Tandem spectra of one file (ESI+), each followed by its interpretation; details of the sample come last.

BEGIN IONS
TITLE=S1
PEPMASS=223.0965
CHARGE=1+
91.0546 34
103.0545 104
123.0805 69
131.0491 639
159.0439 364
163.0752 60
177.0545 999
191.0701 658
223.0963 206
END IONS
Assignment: Likely formula C12H14O4 ([M+H]+, ion C12H15O4+). Estimated probability 0.91. RT = 284 s.
Chance of each structure for C12H14O4 [M+H]+: dimethyl 2-benzylpropanedioate, COC(=O)C(Cc1ccccc1)C(=O)OC, p=6% | dimethyl 3,3a,6,6a-tetrahydropentalene-1,4-dicarboxylate, COC(=O)C1=CCC2C(C(=O)OC)=CCC12, p=4% | something else, p=90%

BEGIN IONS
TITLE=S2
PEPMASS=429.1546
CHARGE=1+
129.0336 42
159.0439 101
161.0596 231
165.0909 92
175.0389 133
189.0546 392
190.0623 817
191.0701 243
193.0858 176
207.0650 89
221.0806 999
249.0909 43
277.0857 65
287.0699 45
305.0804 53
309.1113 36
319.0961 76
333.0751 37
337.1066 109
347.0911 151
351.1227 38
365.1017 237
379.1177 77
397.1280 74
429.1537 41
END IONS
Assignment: Likely formula C23H24O8 ([M+H]+, ion C23H25O8+). Estimated probability 0.85. RT = 279 s.
Chance of each structure for C23H24O8 [M+H]+: COC(=O)C=Cc1ccc(OCOc2ccc(C=CC(=O)OC)cc2OC)c(OC)c1, p=18% | COC(=O)C=Cc1cc(OC)c2c(c1)C(C(=O)OC)C(c1ccc(OC)c(OC)c1)O2, p=7% | something else, p=75%

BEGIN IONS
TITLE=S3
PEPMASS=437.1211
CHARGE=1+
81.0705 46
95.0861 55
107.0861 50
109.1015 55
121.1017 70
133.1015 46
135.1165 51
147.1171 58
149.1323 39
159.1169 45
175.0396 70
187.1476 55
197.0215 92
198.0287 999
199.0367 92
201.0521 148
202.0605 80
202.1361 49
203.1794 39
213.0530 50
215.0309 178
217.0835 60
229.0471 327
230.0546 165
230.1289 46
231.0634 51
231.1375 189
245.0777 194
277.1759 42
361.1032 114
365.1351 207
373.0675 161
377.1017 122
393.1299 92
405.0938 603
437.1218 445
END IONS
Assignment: Likely formula C22H22O8 ([M+Na]+, ion C22H22NaO8+). Estimated probability 0.91. RT = 274 s

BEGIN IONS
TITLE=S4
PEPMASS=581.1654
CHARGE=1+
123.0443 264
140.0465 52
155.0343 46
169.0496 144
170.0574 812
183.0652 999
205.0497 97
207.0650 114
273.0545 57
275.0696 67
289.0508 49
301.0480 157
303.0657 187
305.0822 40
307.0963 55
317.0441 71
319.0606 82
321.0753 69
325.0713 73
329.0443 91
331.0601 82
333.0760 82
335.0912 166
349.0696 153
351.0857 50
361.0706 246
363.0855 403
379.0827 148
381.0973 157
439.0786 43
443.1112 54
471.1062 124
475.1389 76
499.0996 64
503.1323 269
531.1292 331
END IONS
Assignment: Likely formula C30H28O12 ([M+H]+, ion C30H29O12+). Estimated probability 0.90. RT = 268 s

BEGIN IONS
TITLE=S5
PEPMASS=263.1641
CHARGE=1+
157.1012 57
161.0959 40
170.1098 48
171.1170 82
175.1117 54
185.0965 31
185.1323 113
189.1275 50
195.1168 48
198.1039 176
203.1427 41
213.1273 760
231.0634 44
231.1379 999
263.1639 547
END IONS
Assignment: Composition C16H23O3+; not identified further. Estimated probability 1.00. RT = 275 s

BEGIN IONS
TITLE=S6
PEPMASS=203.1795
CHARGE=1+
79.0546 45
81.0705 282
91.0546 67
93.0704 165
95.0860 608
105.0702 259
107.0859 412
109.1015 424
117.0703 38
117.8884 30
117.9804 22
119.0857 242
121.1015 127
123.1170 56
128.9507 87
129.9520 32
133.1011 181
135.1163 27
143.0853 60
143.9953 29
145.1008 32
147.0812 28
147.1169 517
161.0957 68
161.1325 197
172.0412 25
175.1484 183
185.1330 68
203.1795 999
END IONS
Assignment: Composition C15H23+; not identified further. Estimated probability 1.00. RT = 279 s

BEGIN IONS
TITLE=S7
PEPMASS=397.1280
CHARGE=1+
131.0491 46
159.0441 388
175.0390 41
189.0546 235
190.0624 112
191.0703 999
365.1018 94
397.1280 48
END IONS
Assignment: Composition C22H21O7+; not identified further. Estimated probability 0.99. RT = 282 s

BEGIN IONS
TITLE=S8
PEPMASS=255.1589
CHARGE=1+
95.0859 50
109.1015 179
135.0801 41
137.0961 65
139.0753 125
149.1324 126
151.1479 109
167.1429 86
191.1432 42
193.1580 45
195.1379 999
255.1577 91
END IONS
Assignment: Composition C14H23O4+; not identified further. Estimated probability 0.99. RT = 291 s

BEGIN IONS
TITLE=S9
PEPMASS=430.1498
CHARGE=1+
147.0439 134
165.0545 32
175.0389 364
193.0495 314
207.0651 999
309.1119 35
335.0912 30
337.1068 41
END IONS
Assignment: Composition C22H24NO8+; not identified further. Estimated probability 0.98. RT = 281 s

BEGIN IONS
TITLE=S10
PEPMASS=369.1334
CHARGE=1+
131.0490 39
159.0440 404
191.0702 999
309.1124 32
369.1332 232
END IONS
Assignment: Likely formula C21H20O6 ([M+H]+, ion C21H21O6+). Estimated probability 0.72. RT = 282 s

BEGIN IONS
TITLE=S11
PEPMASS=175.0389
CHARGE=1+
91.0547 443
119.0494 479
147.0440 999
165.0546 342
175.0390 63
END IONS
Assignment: Composition C10H7O3+; not identified further. Estimated probability 1.00. RT = 289 s

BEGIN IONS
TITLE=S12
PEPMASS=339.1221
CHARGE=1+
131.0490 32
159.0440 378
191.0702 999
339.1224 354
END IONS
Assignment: Composition C20H19O5+; not identified further. Estimated probability 0.99. RT = 288 s

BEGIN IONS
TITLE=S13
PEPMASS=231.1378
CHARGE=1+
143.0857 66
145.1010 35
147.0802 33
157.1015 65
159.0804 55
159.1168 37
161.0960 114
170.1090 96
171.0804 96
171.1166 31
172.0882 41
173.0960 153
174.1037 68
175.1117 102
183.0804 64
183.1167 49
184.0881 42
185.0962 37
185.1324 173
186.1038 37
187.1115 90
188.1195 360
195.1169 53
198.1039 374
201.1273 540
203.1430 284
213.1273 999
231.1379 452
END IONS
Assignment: Composition C15H19O2+; not identified further. Estimated probability 1.00. RT = 284 s

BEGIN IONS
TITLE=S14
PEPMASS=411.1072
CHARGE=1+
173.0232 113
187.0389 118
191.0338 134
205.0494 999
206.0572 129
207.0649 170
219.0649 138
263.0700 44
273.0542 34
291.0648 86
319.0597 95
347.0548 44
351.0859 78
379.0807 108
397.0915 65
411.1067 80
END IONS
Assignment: Ion formula probably C22H19O8+. Estimated probability 0.50. RT = 276 s

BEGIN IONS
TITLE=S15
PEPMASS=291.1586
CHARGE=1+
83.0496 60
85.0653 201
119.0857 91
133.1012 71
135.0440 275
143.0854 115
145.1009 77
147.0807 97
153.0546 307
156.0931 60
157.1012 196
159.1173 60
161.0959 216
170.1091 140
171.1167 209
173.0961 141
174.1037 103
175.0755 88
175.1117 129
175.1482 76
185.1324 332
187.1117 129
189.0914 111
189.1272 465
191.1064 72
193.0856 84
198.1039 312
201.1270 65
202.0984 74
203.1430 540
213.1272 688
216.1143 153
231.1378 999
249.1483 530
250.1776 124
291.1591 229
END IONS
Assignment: Composition C17H23O4+; not identified further. Estimated probability 0.99. RT = 284 s

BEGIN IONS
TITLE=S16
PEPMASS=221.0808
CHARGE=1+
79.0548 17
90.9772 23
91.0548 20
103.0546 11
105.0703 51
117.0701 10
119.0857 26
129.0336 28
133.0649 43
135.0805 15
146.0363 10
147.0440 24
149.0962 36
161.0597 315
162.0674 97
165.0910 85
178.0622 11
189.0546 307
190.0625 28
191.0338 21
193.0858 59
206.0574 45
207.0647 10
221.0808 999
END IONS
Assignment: Composition C12H13O4+; not identified further. Estimated probability 1.00. RT = 280 s

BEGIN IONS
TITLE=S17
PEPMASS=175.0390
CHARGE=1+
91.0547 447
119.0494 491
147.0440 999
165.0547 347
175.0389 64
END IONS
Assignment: Composition C10H7O3+; not identified further. Estimated probability 1.00. RT = 263 s

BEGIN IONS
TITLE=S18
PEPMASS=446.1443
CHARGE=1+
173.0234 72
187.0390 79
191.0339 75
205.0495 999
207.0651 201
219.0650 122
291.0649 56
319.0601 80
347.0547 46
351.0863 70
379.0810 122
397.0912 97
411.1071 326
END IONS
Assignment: Composition C22H24NO9+; not identified further. Estimated probability 0.98. RT = 277 s

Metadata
Sample origin: Stachytarpheta cayennensis
Instrument: Q Exactive
Extract: methanol-water (4:1)
Method: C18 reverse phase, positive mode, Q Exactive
Latitude and longitude as deposited: 21.63 N, 158.04 W
Material: plant
Dataset: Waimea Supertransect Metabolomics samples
